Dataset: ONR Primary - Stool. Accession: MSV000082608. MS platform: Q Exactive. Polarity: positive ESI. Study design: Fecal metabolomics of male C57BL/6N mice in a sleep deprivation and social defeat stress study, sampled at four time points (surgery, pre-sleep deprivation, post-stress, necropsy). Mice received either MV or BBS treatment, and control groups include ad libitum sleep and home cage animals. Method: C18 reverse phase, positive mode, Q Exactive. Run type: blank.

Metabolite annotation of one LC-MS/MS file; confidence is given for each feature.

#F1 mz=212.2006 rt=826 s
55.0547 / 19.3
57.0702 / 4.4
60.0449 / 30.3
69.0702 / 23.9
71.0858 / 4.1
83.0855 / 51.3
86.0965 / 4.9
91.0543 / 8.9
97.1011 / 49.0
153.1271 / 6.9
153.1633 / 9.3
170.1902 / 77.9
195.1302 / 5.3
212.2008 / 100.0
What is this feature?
Main product ions: 170.1902 C11H24N+, 97.1011 C7H13+, 83.0855 C6H11+, 60.0449 C2H6NO+. Composition C13H26NO+; not identified further.

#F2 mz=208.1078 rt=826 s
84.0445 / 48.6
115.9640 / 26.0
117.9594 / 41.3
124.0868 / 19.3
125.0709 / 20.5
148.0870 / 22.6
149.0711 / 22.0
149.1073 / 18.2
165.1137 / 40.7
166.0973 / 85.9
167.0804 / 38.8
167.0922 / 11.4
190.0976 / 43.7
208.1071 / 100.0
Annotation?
Composition C10H14N3O2+; not identified further.

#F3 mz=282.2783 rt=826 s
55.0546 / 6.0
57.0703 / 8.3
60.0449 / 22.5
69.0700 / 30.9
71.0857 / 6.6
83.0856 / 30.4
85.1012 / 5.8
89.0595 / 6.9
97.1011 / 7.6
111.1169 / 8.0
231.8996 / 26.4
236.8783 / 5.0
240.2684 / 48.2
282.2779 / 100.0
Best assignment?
Composition C18H36NO+; not identified further.
Ranked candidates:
  N-[(E)-hexadec-2-enyl]acetamide, CCCCCCCCCCCCCC=CCNC(C)=O as [M+H]+ (0.26)
  N-[(2S,3R)-3-hydroxyhexadecan-2-yl]acetamide, CCCCCCCCCCCCCC(O)C(C)NC(C)=O as [M+H-H2O]+ (0.08)
  none of these (0.66)

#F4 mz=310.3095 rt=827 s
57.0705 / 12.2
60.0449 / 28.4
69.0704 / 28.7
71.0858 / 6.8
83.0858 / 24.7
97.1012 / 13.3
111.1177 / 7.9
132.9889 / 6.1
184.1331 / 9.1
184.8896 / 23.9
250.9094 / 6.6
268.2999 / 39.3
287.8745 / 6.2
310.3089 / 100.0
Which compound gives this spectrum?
Assigned ions: 268.2999 C18H38N+, 69.0704 C5H9+, 60.0449 C2H6NO+. Composition C20H40NO+; not identified further.
Ranked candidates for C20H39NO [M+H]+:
  N-[(Z)-octadec-9-enyl]acetamide, CCCCCCCCC=CCCCCCCCCNC(C)=O (0.30)
  none of these (0.70)

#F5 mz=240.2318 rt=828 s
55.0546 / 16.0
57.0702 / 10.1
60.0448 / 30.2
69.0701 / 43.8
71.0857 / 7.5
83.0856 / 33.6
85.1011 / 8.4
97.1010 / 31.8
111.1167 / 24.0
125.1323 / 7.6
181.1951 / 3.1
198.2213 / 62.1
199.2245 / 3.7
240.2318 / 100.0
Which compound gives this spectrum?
Fragments: 198.2213 C13H28N+, 69.0701 C5H9+. Composition C15H30NO+; not identified further.

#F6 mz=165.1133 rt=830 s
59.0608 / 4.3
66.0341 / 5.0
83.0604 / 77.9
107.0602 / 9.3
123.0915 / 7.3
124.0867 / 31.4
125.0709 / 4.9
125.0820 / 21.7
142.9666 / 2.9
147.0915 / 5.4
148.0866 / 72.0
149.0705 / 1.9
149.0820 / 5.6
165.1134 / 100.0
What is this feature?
Composition C8H13N4+; not identified further.

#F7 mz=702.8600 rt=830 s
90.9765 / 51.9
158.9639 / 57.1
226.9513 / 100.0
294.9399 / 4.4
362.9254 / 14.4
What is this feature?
Not annotated.

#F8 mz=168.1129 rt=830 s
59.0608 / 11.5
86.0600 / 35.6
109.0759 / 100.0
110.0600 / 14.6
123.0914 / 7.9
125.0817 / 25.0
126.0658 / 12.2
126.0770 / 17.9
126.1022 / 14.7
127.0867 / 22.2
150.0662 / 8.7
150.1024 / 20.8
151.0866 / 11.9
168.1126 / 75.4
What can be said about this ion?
C8H14N3O+; most likely C8H13N3O as [M+H]+. No structure assigned.

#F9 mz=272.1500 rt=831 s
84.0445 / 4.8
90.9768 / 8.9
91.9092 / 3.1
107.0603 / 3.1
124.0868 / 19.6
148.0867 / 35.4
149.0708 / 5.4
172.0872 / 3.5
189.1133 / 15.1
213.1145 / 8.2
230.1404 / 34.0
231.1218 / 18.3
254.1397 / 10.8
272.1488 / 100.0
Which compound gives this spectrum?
Composition C14H18N5O+; not identified further. This ion alone may not settle the call.

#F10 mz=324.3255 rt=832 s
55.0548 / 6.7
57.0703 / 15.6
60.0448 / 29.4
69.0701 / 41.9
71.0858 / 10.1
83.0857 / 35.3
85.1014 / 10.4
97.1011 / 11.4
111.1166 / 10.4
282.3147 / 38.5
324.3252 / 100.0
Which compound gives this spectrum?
Peaks explained: 282.3147 C19H40N+, 83.0857 C6H11+, 69.0701 C5H9+, 60.0448 C2H6NO+. Composition C21H42NO+; not identified further.

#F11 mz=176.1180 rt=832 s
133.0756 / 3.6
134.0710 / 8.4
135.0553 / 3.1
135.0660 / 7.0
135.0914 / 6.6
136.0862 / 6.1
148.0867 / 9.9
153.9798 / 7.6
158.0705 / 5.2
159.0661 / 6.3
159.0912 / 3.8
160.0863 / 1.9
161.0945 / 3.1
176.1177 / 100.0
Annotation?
Fragment formulas: 148.0867 C8H10N3+, 134.0710 C7H8N3+. Composition C10H14N3+; not identified further.

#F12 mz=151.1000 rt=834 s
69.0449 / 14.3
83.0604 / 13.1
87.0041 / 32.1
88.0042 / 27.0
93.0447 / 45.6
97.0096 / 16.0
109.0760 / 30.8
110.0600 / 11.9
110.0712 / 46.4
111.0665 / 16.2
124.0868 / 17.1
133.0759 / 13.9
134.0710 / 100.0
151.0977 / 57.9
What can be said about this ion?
Fragments: 134.0710 C7H8N3+, 110.0712 C5H8N3+, 93.0447 C5H5N2+. Composition C7H11N4+; not identified further.
